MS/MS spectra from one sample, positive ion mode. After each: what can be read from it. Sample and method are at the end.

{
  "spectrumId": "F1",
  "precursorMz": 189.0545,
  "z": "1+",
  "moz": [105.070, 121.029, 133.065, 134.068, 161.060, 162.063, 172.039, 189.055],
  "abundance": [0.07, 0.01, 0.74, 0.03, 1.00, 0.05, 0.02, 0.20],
  "ion": ["C8H9+ loss of C3O3", "", "C9H9O+ loss of C2O2", "", "C10H9O2+ loss of CO", "", "", "C11H9O3+ precursor"]
}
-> Composition C11H9O3+; not identified further. Retention 152 s.

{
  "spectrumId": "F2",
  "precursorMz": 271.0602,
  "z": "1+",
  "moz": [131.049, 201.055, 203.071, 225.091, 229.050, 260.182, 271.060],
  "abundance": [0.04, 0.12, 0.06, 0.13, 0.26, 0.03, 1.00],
  "ion": ["C9H7O+", "C12H9O3+ loss of C3H2O2", "", "", "C13H9O4+ loss of C2H2O", "", "C15H11O5+ precursor"]
}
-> Composition C15H11O5+; not identified further. Retention 185 s.

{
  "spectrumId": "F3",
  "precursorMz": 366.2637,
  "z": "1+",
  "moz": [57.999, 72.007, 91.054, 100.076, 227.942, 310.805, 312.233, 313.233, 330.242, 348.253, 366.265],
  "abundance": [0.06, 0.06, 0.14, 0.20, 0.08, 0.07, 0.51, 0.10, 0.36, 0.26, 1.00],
  "ion": ["", "", "C7H7+", "C5H10NO+", "", "", "C21H30NO+ loss of 3 H2O", "", "C21H32NO2+ loss of 2 H2O", "C21H34NO3+ loss of H2O", "C21H36NO4+ precursor"]
}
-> Ion C21H36NO4+, likely [M+H]+ of C21H35NO4; structure open. Retention 189 s.

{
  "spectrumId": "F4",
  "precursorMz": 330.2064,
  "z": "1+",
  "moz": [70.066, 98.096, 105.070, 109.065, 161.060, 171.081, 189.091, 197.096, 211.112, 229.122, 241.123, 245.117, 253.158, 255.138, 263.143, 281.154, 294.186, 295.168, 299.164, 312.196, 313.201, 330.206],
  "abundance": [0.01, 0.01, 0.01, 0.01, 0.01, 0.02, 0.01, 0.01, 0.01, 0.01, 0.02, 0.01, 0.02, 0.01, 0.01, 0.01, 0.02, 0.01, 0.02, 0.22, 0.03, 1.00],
  "ion": ["", "", "", "", "", "C12H11O+", "C12H13O2+", "", "", "C15H17O2+", "", "C15H17O3+ loss of C5H11N", "C18H21O+ loss of C2H7NO2", "", "C19H19O+ loss of CH9NO2", "C19H21O2+ loss of CH7NO", "C20H24NO+ loss of 2 H2O", "", "C19H23O3+ loss of CH5N", "C20H26NO2+ loss of H2O", "", "C20H28NO3+ precursor"]
}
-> Ion C20H28NO3+, likely [M+H]+ of C20H27NO3; structure open. Retention 184 s.
Ranked candidates for C20H27NO3 [M+H]+: COc1ccc2c3c1OC1C(O)CCC4(C)C(C2)N(C)CCCC314: 7%; Hetisine, C=C1CC23CC4C5C6(C)CC(O)CC57C(C2C(O)C1C(O)C37)N4C6: 4%; CN=C1CCC2C3=C(CCC12C)C1(C)CCC(O)CC1=C(O)C3=O (in silico): 3%; not listed: 86%

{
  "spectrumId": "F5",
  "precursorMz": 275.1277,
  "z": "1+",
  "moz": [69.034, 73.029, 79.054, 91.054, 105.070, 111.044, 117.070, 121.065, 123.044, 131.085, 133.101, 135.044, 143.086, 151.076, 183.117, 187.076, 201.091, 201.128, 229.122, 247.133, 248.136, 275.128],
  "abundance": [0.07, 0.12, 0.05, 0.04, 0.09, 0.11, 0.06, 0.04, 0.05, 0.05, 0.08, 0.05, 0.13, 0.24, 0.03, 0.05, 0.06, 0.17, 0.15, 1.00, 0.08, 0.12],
  "ion": ["C4H5O+", "C3H5O2+", "C6H7+", "", "C8H9+", "C6H7O2+", "C9H9+", "", "C7H7O2+", "C10H11+", "C10H13+", "C8H7O2+", "C11H11+", "C9H11O2+", "", "C12H11O2+ loss of C4H8O2", "C13H13O2+ loss of C3H6O2", "C14H17O+ loss of C2H2O3", "C15H17O2+ loss of CH2O2", "C15H19O3+ loss of CO", "", "C16H19O4+ precursor"]
}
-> Composition C16H19O4+; not identified further. Retention 201 s.

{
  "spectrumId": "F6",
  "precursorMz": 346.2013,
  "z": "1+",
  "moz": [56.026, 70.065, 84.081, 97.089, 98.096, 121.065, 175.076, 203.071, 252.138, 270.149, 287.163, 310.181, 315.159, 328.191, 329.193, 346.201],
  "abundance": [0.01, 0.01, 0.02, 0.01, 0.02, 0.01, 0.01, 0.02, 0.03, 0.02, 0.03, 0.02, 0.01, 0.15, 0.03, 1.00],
  "ion": ["", "C4H8N+", "C5H10N+", "", "C6H12N+", "C8H9O+", "C11H11O2+", "C12H11O3+", "C17H18NO+ loss of C3H10O3", "C17H20NO2+ loss of C3H8O2", "", "C20H24NO2+ loss of 2 H2O", "C19H23O4+ loss of CH5N", "C20H26NO3+ loss of H2O", "", "C20H28NO4+ precursor"]
}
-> Composition C20H28NO4+; not identified further. Retention 163 s.

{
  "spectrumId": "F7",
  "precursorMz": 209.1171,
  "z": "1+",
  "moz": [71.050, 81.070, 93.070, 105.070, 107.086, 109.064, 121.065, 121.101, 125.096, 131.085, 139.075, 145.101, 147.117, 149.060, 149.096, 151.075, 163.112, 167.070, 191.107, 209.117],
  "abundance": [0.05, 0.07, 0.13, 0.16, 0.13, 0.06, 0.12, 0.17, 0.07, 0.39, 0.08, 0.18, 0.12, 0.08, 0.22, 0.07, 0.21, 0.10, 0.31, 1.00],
  "ion": ["C4H7O+", "C6H9+", "C7H9+", "C8H9+", "C8H11+", "C7H9O+", "C8H9O+ loss of C4H8O2", "C9H13+ loss of C3H4O3", "C8H13O+ loss of C4H4O2", "C10H11+ loss of C2H6O3", "C8H11O2+ loss of C4H6O", "C11H13+ loss of CH2O2 + H2O", "C11H15+ loss of CH2O3", "C9H9O2+ loss of C3H8O", "C10H13O+ loss of C2H4O2", "C9H11O2+ loss of C3H6O", "C11H15O+ loss of CH2O2", "C9H11O3+ loss of C3H6", "C12H15O2+ loss of H2O", "C12H17O3+ precursor"]
}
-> Composition C12H17O3+; not identified further. Retention 144 s.

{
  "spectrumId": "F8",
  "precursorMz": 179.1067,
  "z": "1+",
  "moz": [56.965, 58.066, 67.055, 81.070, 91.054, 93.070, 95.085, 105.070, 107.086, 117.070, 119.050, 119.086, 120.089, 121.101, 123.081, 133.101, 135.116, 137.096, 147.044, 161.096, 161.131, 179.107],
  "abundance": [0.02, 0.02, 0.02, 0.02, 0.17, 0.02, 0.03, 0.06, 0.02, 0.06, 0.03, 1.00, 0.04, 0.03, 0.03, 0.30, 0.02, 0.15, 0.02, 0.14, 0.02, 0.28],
  "ion": ["", "", "", "", "C7H7+ loss of C4H8O2", "", "", "C8H9+ loss of C3H6O2", "", "C9H9+ loss of C2H6O2", "", "C9H11+ loss of C2H4O2", "", "", "", "C10H13+ loss of CH2O2", "", "C9H13O+ loss of C2H2O", "", "C11H13O+ loss of H2O", "", "C11H15O2+ precursor"]
}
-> Ion C11H15O2+, likely [M+H]+ of C11H14O2; structure open. Retention 162 s.

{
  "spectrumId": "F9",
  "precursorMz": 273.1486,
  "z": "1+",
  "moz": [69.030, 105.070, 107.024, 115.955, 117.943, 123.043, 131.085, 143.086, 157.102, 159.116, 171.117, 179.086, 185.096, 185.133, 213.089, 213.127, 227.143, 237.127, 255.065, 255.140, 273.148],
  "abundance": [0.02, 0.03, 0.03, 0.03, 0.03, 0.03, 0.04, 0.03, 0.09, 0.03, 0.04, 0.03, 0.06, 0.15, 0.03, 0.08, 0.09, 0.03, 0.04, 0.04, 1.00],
  "ion": ["", "C8H9+", "", "", "", "C7H7O2+", "C10H11+", "C11H11+", "C12H13+", "C12H15+", "C13H15+", "C14H11+ loss of C3H10O3", "C13H13O+ loss of C4H8O2", "C14H17+ loss of C3H4O3", "", "C15H17O+ loss of C2H4O2", "C16H19O+ loss of CH2O2", "C17H17O+ loss of 2 H2O", "", "", "C17H21O3+ precursor"]
}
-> Composition C17H21O3+; not identified further. Retention 175 s.

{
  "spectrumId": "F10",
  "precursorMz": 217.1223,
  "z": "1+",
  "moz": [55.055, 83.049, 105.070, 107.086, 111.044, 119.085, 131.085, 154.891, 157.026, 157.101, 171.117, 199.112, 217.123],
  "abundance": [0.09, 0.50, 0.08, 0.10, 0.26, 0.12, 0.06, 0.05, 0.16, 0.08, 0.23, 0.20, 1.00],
  "ion": ["C4H7+", "C5H7O+", "C8H9+", "C8H11+", "C6H7O2+", "C9H11+ loss of C5H6O2", "C10H11+ loss of C4H6O2", "", "", "C12H13+ loss of C2H4O2", "C13H15+ loss of CH2O2", "C14H15O+ loss of H2O", "C14H17O2+ precursor"]
}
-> Composition C14H17O2+; not identified further. Retention 195 s.

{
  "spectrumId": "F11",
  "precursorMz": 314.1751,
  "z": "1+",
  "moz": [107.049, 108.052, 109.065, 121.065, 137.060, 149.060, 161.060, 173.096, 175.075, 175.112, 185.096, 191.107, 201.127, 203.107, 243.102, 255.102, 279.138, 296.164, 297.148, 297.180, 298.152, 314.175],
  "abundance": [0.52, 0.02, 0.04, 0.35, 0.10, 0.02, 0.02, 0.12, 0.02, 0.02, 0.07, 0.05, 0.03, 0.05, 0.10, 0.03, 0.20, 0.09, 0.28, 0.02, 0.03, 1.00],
  "ion": ["C7H7O+", "", "C7H9O+", "C8H9O+", "C8H9O2+", "", "C10H9O2+", "C12H13O+", "", "C12H15O+", "C13H13O+", "C12H15O2+", "C14H17O+", "C13H15O2+", "C15H15O3+ loss of C4H9N", "C16H15O3+ loss of C3H9N", "C19H19O2+ loss of H2O + NH3", "C19H22NO2+ loss of H2O", "C19H21O3+ loss of NH3", "", "", "C19H24NO3+ precursor"]
}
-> Composition C19H24NO3+; not identified further. Retention 194 s.

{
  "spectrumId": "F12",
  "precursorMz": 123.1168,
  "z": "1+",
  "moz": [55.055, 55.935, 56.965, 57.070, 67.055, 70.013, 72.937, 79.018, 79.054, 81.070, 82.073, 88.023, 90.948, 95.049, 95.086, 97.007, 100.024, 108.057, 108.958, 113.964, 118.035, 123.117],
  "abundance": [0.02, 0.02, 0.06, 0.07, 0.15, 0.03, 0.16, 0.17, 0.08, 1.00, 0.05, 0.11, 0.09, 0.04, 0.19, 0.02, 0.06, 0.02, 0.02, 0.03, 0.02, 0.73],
  "ion": ["", "", "", "C4H9+ loss of C5H6", "C5H7+ loss of C4H8", "", "", "", "C6H7+ loss of C3H8", "C6H9+ loss of C3H6", "", "", "", "", "C7H11+ loss of C2H4", "", "", "", "", "", "", "C9H15+ precursor"]
}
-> Composition C9H15+; not identified further. Retention 170 s.

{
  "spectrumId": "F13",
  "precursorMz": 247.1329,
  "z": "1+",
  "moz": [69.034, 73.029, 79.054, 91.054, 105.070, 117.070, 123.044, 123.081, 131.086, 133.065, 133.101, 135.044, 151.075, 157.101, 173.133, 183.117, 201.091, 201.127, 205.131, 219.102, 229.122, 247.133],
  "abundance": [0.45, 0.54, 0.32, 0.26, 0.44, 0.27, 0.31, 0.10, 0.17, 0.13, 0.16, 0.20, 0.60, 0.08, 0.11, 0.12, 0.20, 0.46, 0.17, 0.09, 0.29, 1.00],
  "ion": ["C4H5O+", "C3H5O2+", "C6H7+", "C7H7+", "C8H9+", "C9H9+", "C7H7O2+", "C8H11O+", "C10H11+", "C9H9O+", "C10H13+", "C8H7O2+", "C9H11O2+ loss of C6H8O", "C12H13+ loss of C3H6O3", "C13H17+ loss of C2H2O3", "C14H15+ loss of CH2O2 + H2O", "C13H13O2+ loss of C2H6O", "C14H17O+ loss of CH2O2", "", "C13H15O3+ loss of C2H4", "C15H17O2+ loss of H2O", "C15H19O3+ precursor"]
}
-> Composition C15H19O3+; not identified further. Retention 200 s.

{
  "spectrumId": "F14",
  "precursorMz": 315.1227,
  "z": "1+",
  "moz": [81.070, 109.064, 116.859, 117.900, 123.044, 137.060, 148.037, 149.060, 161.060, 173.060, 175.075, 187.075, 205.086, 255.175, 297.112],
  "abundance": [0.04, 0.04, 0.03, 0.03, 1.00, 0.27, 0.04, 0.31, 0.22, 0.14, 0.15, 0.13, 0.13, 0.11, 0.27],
  "ion": ["", "", "", "", "C7H7O2+", "C8H9O2+", "", "C9H9O2+", "C10H9O2+", "C11H9O2+", "C11H11O2+", "C12H11O2+", "C12H13O3+", "", "C18H17O4+ loss of H2O"]
}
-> Ion C18H19O5+, likely [M+H]+ of C18H18O5; structure open. Retention 153 s.

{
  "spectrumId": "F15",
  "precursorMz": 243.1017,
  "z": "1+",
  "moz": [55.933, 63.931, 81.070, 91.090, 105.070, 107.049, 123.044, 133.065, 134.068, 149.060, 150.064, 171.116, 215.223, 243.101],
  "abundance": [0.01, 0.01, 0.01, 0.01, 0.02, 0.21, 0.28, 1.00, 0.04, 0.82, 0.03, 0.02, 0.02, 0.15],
  "ion": ["", "", "", "", "C8H9+", "C7H7O+", "C7H7O2+", "C9H9O+", "", "C9H9O2+ loss of C6H6O", "", "", "", "C15H15O3+ precursor"]
}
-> Formula C15H14O3, ion [M+H]+. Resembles Equol (Oc1ccc(C2COc3cc(O)ccc3C2)cc1) but not peak for peak; possibly an isomer. Class: Phenylpropanoids and polyketides / Isoflavonoids. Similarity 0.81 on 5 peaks. Retention 157 s.

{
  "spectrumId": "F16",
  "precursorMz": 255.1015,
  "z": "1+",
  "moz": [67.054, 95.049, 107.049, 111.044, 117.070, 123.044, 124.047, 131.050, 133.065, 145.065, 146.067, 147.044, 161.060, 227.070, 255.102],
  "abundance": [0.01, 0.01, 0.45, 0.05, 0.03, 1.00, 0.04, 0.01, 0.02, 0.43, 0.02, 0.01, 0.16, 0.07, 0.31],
  "ion": ["", "", "C7H7O+", "", "C9H9+", "C7H7O2+", "", "", "C9H9O+", "C10H9O+", "", "C9H7O2+", "C10H9O2+ loss of C6H6O", "", "C16H15O3+ precursor"]
}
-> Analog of Equol (Oc1ccc(C2COc3cc(O)ccc3C2)cc1); mass difference +12.0000, +C. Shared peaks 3, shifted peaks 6. So [M+H]+ of C16H14O3. The formula is firmer than the structure. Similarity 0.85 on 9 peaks. Retention 192 s.

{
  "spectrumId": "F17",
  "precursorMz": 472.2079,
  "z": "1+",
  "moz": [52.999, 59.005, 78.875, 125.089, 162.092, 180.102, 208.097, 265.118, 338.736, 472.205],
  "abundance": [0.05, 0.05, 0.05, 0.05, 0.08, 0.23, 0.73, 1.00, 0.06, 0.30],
  "ion": ["", "", "", "", "C10H12NO+", "C10H14NO2+", "C11H14NO3+", "C13H17N2O4+", "", "C24H30N3O7+ precursor"]
}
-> Composition C24H30N3O7+; not identified further. Retention 152 s.

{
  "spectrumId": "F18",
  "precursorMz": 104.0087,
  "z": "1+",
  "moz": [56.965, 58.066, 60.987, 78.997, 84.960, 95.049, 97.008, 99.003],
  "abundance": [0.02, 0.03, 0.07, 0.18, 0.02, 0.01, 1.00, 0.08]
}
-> Not annotated. Retention 143 s.

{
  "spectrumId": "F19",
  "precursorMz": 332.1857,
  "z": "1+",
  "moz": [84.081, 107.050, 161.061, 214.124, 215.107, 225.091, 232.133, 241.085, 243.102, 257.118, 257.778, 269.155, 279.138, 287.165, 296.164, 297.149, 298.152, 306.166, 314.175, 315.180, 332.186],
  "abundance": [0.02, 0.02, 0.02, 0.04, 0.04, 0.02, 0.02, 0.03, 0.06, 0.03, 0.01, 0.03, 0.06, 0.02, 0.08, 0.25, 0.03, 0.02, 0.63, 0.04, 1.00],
  "ion": ["", "", "", "", "C14H15O2+", "", "", "", "C15H15O3+ loss of C4H11NO", "C16H17O3+ loss of C3H9NO", "", "", "C19H19O2+ loss of 2 H2O + NH3", "", "C19H22NO2+ loss of 2 H2O", "C19H21O3+ loss of H2O + NH3", "", "", "C19H24NO3+ loss of H2O", "", "C19H26NO4+ precursor"]
}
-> Composition C19H26NO4+; not identified further. Retention 178 s.

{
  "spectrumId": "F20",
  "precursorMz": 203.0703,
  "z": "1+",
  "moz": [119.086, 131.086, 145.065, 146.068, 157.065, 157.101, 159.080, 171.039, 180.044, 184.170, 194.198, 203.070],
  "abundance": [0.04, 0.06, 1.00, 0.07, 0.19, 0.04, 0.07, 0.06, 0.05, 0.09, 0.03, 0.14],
  "ion": ["C9H11+ loss of C3O3", "C10H11+ loss of C2O3", "C10H9O+ loss of C2H2O2", "", "C11H9O+ loss of CH2O2", "", "C11H11O+ loss of CO2", "", "", "", "", "C12H11O3+ precursor"]
}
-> Composition C12H11O3+; not identified further. Class: Naphthalenes. Retention 184 s.

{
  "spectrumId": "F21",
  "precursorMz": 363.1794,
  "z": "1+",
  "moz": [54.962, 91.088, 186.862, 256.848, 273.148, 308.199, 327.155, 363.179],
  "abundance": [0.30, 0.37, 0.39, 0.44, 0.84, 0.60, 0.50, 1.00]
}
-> No annotation. Retention 174 s.

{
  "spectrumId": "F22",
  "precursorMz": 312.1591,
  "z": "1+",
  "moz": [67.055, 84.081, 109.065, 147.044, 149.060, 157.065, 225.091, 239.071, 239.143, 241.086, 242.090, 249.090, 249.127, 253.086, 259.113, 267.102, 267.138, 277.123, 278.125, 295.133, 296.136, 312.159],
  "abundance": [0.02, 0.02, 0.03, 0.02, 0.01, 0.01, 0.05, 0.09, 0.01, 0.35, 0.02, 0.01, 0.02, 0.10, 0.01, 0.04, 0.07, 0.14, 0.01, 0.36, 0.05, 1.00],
  "ion": ["C5H7+", "C5H10N+", "C7H9O+", "C9H7O2+", "", "", "C15H13O2+ loss of C4H9NO", "C15H11O3+ loss of C4H11N", "", "C15H13O3+ loss of C4H9N", "", "", "C18H17O+ loss of CH5NO2", "C16H13O3+ loss of C3H9N", "", "C17H15O3+ loss of C2H7N", "C18H19O2+ loss of CH3NO", "C19H17O2+ loss of H2O + NH3", "", "C19H19O3+ loss of NH3", "", "C19H22NO3+ precursor"]
}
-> Composition C19H22NO3+; not identified further. Retention 187 s.

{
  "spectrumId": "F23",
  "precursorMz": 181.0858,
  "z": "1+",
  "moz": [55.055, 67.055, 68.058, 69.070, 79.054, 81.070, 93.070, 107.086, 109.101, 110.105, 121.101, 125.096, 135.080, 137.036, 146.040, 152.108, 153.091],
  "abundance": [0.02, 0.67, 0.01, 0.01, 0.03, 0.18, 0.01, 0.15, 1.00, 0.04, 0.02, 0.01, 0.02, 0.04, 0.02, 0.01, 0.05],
  "ion": ["", "C5H7+", "", "", "", "C6H9+", "", "C8H11+ loss of C2H2O3", "C8H13+ loss of C2O3", "", "", "", "", "", "", "", "C9H13O2+ loss of CO"]
}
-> Composition C10H13O3+; not identified further. Retention 140 s.
Ranked candidates: Camphanic acid, CC12CCC(C(=O)O)(OC1=O)C2(C)C as [M+H-H2O]+: 19%; 3a,7a-dimethyl-4,5-dihydro-2-benzofuran-1,3-dione, CC12C=CCCC1(C)C(=O)OC2=O as [M+H]+: 8%; 6,7-dimethyl-3a,4,5,7a-tetrahydro-2-benzofuran-1,3-dione, CC1=C(C)C2C(=O)OC(=O)C2CC1 as [M+H]+: 7%; not listed: 66%

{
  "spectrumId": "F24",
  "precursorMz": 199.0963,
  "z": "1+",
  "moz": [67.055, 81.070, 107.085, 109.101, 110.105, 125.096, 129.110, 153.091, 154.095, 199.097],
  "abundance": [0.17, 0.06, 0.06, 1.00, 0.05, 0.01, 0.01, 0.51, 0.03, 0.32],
  "ion": ["C5H7+", "C6H9+", "C8H11+ loss of C2H4O4", "C8H13+ loss of C2H2O4", "", "", "", "C9H13O2+ loss of CH2O2", "", "C10H15O4+ precursor"]
}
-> Ion C10H15O4+, likely [M+H]+ of C10H14O4; structure open. Retention 141 s.

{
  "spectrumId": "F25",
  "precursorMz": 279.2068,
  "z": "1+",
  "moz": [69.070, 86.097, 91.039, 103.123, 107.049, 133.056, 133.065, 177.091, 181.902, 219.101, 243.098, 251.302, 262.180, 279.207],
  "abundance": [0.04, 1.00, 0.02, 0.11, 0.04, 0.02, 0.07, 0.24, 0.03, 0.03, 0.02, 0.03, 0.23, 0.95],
  "ion": ["", "C5H12N+", "", "C5H15N2+", "C7H7O+", "", "C9H9O+", "C11H13O2+", "", "", "", "", "C16H24NO2+ loss of NH3", "C16H27N2O2+ precursor"]
}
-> Ion C16H27N2O2+, likely [M+H]+ of C16H26N2O2; structure open. Class: Phenols. Retention 165 s.
Ranked candidates for C16H26N2O2 [M+H]+: NCCCCCNC(=O)CCCCc1ccc(O)cc1 (in silico): 21%; not listed: 79%

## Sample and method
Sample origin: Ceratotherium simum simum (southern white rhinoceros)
Acquired on: Q Exactive
Preparation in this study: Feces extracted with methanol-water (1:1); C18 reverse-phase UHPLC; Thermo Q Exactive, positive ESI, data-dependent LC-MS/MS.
Material: feces
Extract: methanol-water (1:1)
Health: healthy
Method: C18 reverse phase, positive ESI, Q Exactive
Sex: male
Study: SD Zoo - Rhino fecal samples 2019
Accession: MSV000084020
